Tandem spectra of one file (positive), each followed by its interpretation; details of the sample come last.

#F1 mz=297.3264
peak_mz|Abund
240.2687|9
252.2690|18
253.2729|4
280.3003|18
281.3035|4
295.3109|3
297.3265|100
Likely formula C19H40N2 ([M+H]+, ion C19H41N2+). Estimated probability 0.90. Elutes at 425 s.
Peak assignments: 297.3265: C19H41N2+ (precursor) | 280.3003: C19H38N+ | 252.2690: C17H34N+ | 240.2687: C16H34N+
Ranked candidates for C19H40N2 [M+H]+: N'-[(Z)-hexadec-9-enyl]propane-1,3-diamine, CCCCCCC=CCCCCCCCCNCCCN: 0.20 | 1,5-diazacyclohenicosane, C1CCCCCCCCNCCCNCCCCCCC1: 0.07 | NCCCN1CCCCCCCCCCCCCCCC1 (in silico): 0.03 | none of these: 0.70

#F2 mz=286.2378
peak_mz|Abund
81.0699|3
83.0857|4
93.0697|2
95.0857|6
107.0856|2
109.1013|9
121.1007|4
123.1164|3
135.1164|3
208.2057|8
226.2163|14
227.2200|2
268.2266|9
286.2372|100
Likely formula C16H31NO3 ([M+H]+, ion C16H32NO3+). Estimated probability 0.75. Elutes at 404 s.
Peak assignments: 286.2372: C16H32NO3+ (precursor) | 268.2266: C16H30NO2+ | 226.2163: C14H28NO+ | 208.2057: C14H26N+ | 135.1164: C10H15+ | 123.1164: C9H15+ | 121.1007: C9H13+ | 109.1013: C8H13+ | 107.0856: C8H11+ | 95.0857: C7H11+ | 93.0697: C7H9+ | 83.0857: C6H11+ | 81.0699: C6H9+

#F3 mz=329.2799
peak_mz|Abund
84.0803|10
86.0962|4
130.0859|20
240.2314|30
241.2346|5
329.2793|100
Likely formula C18H36N2O3 ([M+H]+, ion C18H37N2O3+). Likely class: Carboxylic acids and derivatives. Estimated probability 0.97. Elutes at 329 s.
Peak assignments: 329.2793: C18H37N2O3+ (precursor) | 240.2314: C15H30NO+ | 130.0859: C6H12NO2+ | 86.0962: C5H12N+ | 84.0803: C5H10N+

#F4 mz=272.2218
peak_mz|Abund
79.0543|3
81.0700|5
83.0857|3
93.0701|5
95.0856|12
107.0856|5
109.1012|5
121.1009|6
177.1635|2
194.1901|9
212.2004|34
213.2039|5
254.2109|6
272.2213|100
Likely formula C15H29NO3 ([M+H]+, ion C15H30NO3+). Estimated probability 0.84. Elutes at 382 s.
Peak assignments: 272.2213: C15H30NO3+ (precursor) | 254.2109: C15H28NO2+ | 212.2004: C13H26NO+ | 194.1901: C13H24N+ | 177.1635: C13H21+ | 121.1009: C9H13+ | 109.1012: C8H13+ | 107.0856: C8H11+ | 95.0856: C7H11+ | 93.0701: C7H9+ | 83.0857: C6H11+ | 81.0700: C6H9+ | 79.0543: C6H7+

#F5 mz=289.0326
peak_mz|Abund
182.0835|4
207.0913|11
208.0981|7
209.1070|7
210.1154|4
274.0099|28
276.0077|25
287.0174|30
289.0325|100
Not annotated. Elutes at 357 s.

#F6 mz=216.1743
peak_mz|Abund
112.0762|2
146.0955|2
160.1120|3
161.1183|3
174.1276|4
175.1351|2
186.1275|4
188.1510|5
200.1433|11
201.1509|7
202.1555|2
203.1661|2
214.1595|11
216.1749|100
Likely formula C15H21N ([M+H]+, ion C15H22N+). Estimated probability 0.87. Elutes at 302 s.
Peak assignments: 216.1749: C15H22N+ (precursor) | 203.1661: C14H21N+• | 201.1509: C14H19N+• | 200.1433: C14H18N+ | 186.1275: C13H16N+ | 175.1351: C12H17N+• | 174.1276: C12H16N+ | 161.1183: C11H15N+• | 160.1120: C11H14N+ | 146.0955: C10H12N+

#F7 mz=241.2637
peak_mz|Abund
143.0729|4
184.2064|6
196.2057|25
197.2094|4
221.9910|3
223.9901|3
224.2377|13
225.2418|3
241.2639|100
Likely formula C15H32N2 ([M+H]+, ion C15H33N2+). Estimated probability 0.97. Elutes at 332 s.
Peak assignments: 241.2639: C15H33N2+ (precursor) | 224.2377: C15H30N+ | 196.2057: C13H26N+ | 184.2064: C12H26N+
Ranked candidates for C15H32N2 [M+H]+: 3-(azacyclotridec-1-yl)propan-1-amine, NCCCN1CCCCCCCCCCCC1: 0.15 | C=CCCCCCCCCCCNCCCN (in silico): 0.09 | none of these: 0.76

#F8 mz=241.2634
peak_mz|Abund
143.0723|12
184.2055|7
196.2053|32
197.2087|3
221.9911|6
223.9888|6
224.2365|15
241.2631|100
Likely formula C15H32N2 ([M+H]+, ion C15H33N2+). Estimated probability 0.96. Elutes at 329 s.
Peak assignments: 241.2631: C15H33N2+ (precursor) | 224.2365: C15H30N+ | 196.2053: C13H26N+ | 184.2055: C12H26N+
Ranked candidates for C15H32N2 [M+H]+: 3-(azacyclotridec-1-yl)propan-1-amine, NCCCN1CCCCCCCCCCCC1: 0.15 | C=CCCCCCCCCCCNCCCN (in silico): 0.09 | none of these: 0.76

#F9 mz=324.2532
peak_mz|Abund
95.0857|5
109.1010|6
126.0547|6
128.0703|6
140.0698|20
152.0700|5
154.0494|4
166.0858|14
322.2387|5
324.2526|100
Likely formula C19H33NO3 ([M+H]+, ion C19H34NO3+). Estimated probability 0.98. Elutes at 227 s.
Peak assignments: 324.2526: C19H34NO3+ (precursor) | 166.0858: C9H12NO2+ | 154.0494: C7H8NO3+ | 152.0700: C8H10NO2+ | 140.0698: C7H10NO2+ | 128.0703: C6H10NO2+ | 126.0547: C6H8NO2+ | 109.1010: C8H13+ | 95.0857: C7H11+
Ranked candidates for C19H33NO3 [M+H]+: Melophlin O, CCC(C)CCCCCCCCC(O)=C1C(=O)C(C)N(C)C1=O: 0.15 | Melophlin N, CC(C)CCCCCCCCCC(O)=C1C(=O)C(C)N(C)C1=O: 0.12 | Melophlin C, CCCCCCCC(C)CCCC(O)=C1C(=O)C(C)N(C)C1=O: 0.09 | melophlin B, CCCCCCCCC(C)CCC(O)=C1C(=O)C(C)N(C)C1=O: 0.06 | none of these: 0.58

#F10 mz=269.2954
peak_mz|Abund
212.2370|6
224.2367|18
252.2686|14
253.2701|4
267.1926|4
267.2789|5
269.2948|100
Likely formula C17H36N2 ([M+H]+, ion C17H37N2+). Estimated probability 0.96. Elutes at 365 s.
Peak assignments: 269.2948: C17H37N2+ (precursor) | 252.2686: C17H34N+ | 224.2367: C15H30N+ | 212.2370: C14H30N+
Ranked candidates for C17H36N2 [M+H]+: 3-(azacyclopentadec-1-yl)propan-1-amine, NCCCN1CCCCCCCCCCCCCC1: 0.37 | CCCCCCCCCC=CCCCNCCCN (in silico): 0.06 | none of these: 0.57

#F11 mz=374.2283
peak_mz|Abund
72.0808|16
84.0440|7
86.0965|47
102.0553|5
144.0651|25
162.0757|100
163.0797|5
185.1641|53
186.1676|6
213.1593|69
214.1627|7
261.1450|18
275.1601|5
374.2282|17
Likely formula C17H31N3O6 ([M+H]+, ion C17H32N3O6+). Estimated probability 0.98. Elutes at 241 s.
Peak assignments: 374.2282: C17H32N3O6+ (precursor) | 275.1601: C12H23N2O5+ | 261.1450: C11H21N2O5+ | 213.1593: C11H21N2O2+ | 185.1641: C10H21N2O+ | 162.0757: C6H12NO4+ | 144.0651: C6H10NO3+ | 102.0553: C4H8NO2+ | 86.0965: C5H12N+ | 84.0440: C4H6NO+ | 72.0808: C4H10N+

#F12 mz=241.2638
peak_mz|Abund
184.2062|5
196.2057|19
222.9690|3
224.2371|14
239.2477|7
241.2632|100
Likely formula C15H32N2 ([M+H]+, ion C15H33N2+). Estimated probability 0.89. Elutes at 296 s.
Peak assignments: 241.2632: C15H33N2+ (precursor) | 224.2371: C15H30N+ | 196.2057: C13H26N+ | 184.2062: C12H26N+

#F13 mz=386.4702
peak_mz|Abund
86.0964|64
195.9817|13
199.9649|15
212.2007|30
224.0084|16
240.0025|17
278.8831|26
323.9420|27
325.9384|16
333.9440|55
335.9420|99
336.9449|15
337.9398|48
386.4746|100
Unassigned. Elutes at 377 s.

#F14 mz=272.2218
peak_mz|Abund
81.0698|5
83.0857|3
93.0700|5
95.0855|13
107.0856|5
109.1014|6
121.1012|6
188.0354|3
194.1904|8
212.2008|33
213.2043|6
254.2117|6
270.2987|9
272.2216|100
Likely formula C15H29NO3 ([M+H]+, ion C15H30NO3+). Estimated probability 0.83. Elutes at 380 s.
Peak assignments: 272.2216: C15H30NO3+ (precursor) | 254.2117: C15H28NO2+ | 212.2008: C13H26NO+ | 194.1904: C13H24N+ | 121.1012: C9H13+ | 109.1014: C8H13+ | 107.0856: C8H11+ | 95.0855: C7H11+ | 93.0700: C7H9+ | 83.0857: C6H11+ | 81.0698: C6H9+

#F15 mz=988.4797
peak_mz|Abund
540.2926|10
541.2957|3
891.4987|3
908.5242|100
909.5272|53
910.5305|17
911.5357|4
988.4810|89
Unknown. Elutes at 410 s.

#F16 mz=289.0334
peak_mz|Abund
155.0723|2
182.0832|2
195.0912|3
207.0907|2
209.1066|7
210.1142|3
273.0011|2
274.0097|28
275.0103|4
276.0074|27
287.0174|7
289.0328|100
Not annotated. Elutes at 359 s.

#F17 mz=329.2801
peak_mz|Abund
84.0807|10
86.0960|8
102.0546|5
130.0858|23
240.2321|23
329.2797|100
Likely formula C18H36N2O3 ([M+H]+, ion C18H37N2O3+). Estimated probability 0.96. Elutes at 328 s.
Peak assignments: 329.2797: C18H37N2O3+ (precursor) | 240.2321: C15H30NO+ | 130.0858: C6H12NO2+ | 102.0546: C4H8NO2+ | 86.0960: C5H12N+ | 84.0807: C5H10N+

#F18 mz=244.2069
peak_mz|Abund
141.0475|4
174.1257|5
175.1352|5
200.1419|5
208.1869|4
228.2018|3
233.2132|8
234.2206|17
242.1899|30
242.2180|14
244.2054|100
Unknown. Elutes at 374 s.

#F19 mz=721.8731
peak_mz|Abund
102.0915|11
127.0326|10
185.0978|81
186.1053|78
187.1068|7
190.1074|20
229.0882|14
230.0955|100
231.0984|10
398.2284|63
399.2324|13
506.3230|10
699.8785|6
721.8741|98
Unknown. Elutes at 367 s.

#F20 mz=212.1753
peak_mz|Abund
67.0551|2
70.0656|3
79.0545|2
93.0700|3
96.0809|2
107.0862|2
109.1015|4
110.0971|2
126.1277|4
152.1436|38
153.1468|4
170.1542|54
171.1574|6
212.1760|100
Likely formula C11H21N3O ([M+H]+, ion C11H22N3O+). Estimated probability 0.76. Elutes at 346 s.
Peak assignments: 212.1760: C11H22N3O+ (precursor) | 170.1542: C10H20NO+ | 152.1436: C10H18N+ | 126.1277: C8H16N+ | 109.1015: C8H13+ | 96.0809: C6H10N+ | 93.0700: C7H9+ | 70.0656: C4H8N+
Ranked candidates for C11H21N3O [M+H]+: 6-epi-monanchorin, CCCCCC1OC2CCC1NC(=N)N2: 0.41 | 5-pentyl-9-oxa-2,4-diazabicyclo[4.2.1]non-2-en-3-amine, CCCCCC1N=C(N)NC2CCC1O2: 0.13 | none of these: 0.46

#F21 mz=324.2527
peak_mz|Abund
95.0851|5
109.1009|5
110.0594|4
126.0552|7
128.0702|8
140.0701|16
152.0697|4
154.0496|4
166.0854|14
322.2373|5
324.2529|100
Likely formula C19H33NO3 ([M+H]+, ion C19H34NO3+). Likely class: Pyrrolidines. Estimated probability 0.99. Elutes at 193 s.
Peak assignments: 324.2529: C19H34NO3+ (precursor) | 166.0854: C9H12NO2+ | 154.0496: C7H8NO3+ | 152.0697: C8H10NO2+ | 140.0701: C7H10NO2+ | 128.0702: C6H10NO2+ | 126.0552: C6H8NO2+ | 110.0594: C6H8NO+ | 109.1009: C8H13+ | 95.0851: C7H11+
Ranked candidates for C19H33NO3 [M+H]+: Melophlin O, CCC(C)CCCCCCCCC(O)=C1C(=O)C(C)N(C)C1=O: 0.15 | Melophlin N, CC(C)CCCCCCCCCC(O)=C1C(=O)C(C)N(C)C1=O: 0.12 | Melophlin C, CCCCCCCC(C)CCCC(O)=C1C(=O)C(C)N(C)C1=O: 0.09 | melophlin B, CCCCCCCCC(C)CCC(O)=C1C(=O)C(C)N(C)C1=O: 0.06 | none of these: 0.58

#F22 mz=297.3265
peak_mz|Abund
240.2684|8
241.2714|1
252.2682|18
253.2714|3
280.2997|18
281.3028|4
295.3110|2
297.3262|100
Likely formula C19H40N2 ([M+H]+, ion C19H41N2+). Estimated probability 0.90. Elutes at 428 s.
Peak assignments: 297.3262: C19H41N2+ (precursor) | 280.2997: C19H38N+ | 252.2682: C17H34N+ | 240.2684: C16H34N+
Ranked candidates for C19H40N2 [M+H]+: N'-[(Z)-hexadec-9-enyl]propane-1,3-diamine, CCCCCCC=CCCCCCCCCNCCCN: 0.20 | 1,5-diazacyclohenicosane, C1CCCCCCCCNCCCNCCCCCCC1: 0.07 | NCCCN1CCCCCCCCCCCCCCCC1 (in silico): 0.03 | none of these: 0.70

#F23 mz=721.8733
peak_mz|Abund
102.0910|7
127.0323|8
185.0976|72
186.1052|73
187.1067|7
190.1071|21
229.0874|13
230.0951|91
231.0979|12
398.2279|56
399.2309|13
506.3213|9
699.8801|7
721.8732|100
Not annotated. Elutes at 365 s.

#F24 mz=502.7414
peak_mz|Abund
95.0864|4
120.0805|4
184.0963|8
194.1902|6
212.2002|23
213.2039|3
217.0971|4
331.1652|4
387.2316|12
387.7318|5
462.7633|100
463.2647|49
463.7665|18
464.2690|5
No confident match or formula. Elutes at 400 s.

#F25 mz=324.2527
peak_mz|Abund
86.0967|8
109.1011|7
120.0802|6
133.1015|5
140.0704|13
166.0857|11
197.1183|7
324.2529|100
Composition C19H34NO3+; not identified further. Estimated probability 0.97. Elutes at 314 s.
Peak assignments: 324.2529: C19H34NO3+ (precursor) | 166.0857: C9H12NO2+ | 140.0704: C7H10NO2+ | 133.1015: C10H13+ | 120.0802: C8H10N+ | 109.1011: C8H13+ | 86.0967: C5H12N+

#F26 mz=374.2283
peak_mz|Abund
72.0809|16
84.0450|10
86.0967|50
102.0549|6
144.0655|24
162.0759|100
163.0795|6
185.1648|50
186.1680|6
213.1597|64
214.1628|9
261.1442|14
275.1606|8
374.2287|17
Likely formula C17H31N3O6 ([M+H]+, ion C17H32N3O6+). Estimated probability 0.98. Elutes at 246 s.
Peak assignments: 374.2287: C17H32N3O6+ (precursor) | 275.1606: C12H23N2O5+ | 261.1442: C11H21N2O5+ | 213.1597: C11H21N2O2+ | 185.1648: C10H21N2O+ | 162.0759: C6H12NO4+ | 144.0655: C6H10NO3+ | 102.0549: C4H8NO2+ | 86.0967: C5H12N+ | 84.0450: C4H6NO+ | 72.0809: C4H10N+

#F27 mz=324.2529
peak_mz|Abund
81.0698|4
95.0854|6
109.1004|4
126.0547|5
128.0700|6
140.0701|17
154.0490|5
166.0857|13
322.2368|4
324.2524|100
Likely formula C19H33NO3 ([M+H]+, ion C19H34NO3+). Estimated probability 0.98. Elutes at 191 s.
Peak assignments: 324.2524: C19H34NO3+ (precursor) | 166.0857: C9H12NO2+ | 154.0490: C7H8NO3+ | 140.0701: C7H10NO2+ | 128.0700: C6H10NO2+ | 126.0547: C6H8NO2+ | 109.1004: C8H13+ | 95.0854: C7H11+ | 81.0698: C6H9+
Ranked candidates for C19H33NO3 [M+H]+: Melophlin O, CCC(C)CCCCCCCCC(O)=C1C(=O)C(C)N(C)C1=O: 0.15 | Melophlin N, CC(C)CCCCCCCCCC(O)=C1C(=O)C(C)N(C)C1=O: 0.12 | Melophlin C, CCCCCCCC(C)CCCC(O)=C1C(=O)C(C)N(C)C1=O: 0.09 | melophlin B, CCCCCCCCC(C)CCC(O)=C1C(=O)C(C)N(C)C1=O: 0.06 | none of these: 0.58

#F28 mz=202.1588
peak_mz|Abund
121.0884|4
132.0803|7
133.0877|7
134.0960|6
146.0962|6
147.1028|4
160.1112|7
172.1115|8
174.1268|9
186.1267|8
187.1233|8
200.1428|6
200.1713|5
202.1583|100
Composition C14H20N+; not identified further. Estimated probability 0.96. Elutes at 298 s.
Peak assignments: 202.1583: C14H20N+ (precursor) | 186.1267: C13H16N+ | 174.1268: C12H16N+ | 172.1115: C12H14N+ | 160.1112: C11H14N+ | 147.1028: C10H13N+• | 146.0962: C10H12N+ | 134.0960: C9H12N+ | 132.0803: C9H10N+ | 121.0884: C8H11N+•

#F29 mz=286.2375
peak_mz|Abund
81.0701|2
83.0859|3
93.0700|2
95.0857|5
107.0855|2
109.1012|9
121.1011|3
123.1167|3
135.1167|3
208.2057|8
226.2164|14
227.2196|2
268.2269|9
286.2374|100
Likely formula C16H31NO3 ([M+H]+, ion C16H32NO3+). Estimated probability 0.75. Elutes at 408 s.
Peak assignments: 286.2374: C16H32NO3+ (precursor) | 268.2269: C16H30NO2+ | 226.2164: C14H28NO+ | 208.2057: C14H26N+ | 135.1167: C10H15+ | 123.1167: C9H15+ | 121.1011: C9H13+ | 109.1012: C8H13+ | 107.0855: C8H11+ | 95.0857: C7H11+ | 93.0700: C7H9+ | 83.0859: C6H11+ | 81.0701: C6H9+

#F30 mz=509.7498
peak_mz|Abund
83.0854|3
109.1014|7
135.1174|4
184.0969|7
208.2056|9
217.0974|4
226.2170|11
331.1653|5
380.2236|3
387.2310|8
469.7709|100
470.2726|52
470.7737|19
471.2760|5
No confident match or formula. Elutes at 415 s.

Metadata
Source: Discodermia (sponge)
Preparation in this study: Freeze-dried sponge tissue extracted in dichloromethane-methanol 1:1, resuspended in methanol; C18 reversed-phase UPLC, Bruker ImpactII Qq-TOF, positive ESI, data-dependent MS/MS.
Extract: dichloromethane-methanol (1:1)
Setting: Solomon Islands
Method: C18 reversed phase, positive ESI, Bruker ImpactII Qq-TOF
Material: frozen sponge tissue
Dataset: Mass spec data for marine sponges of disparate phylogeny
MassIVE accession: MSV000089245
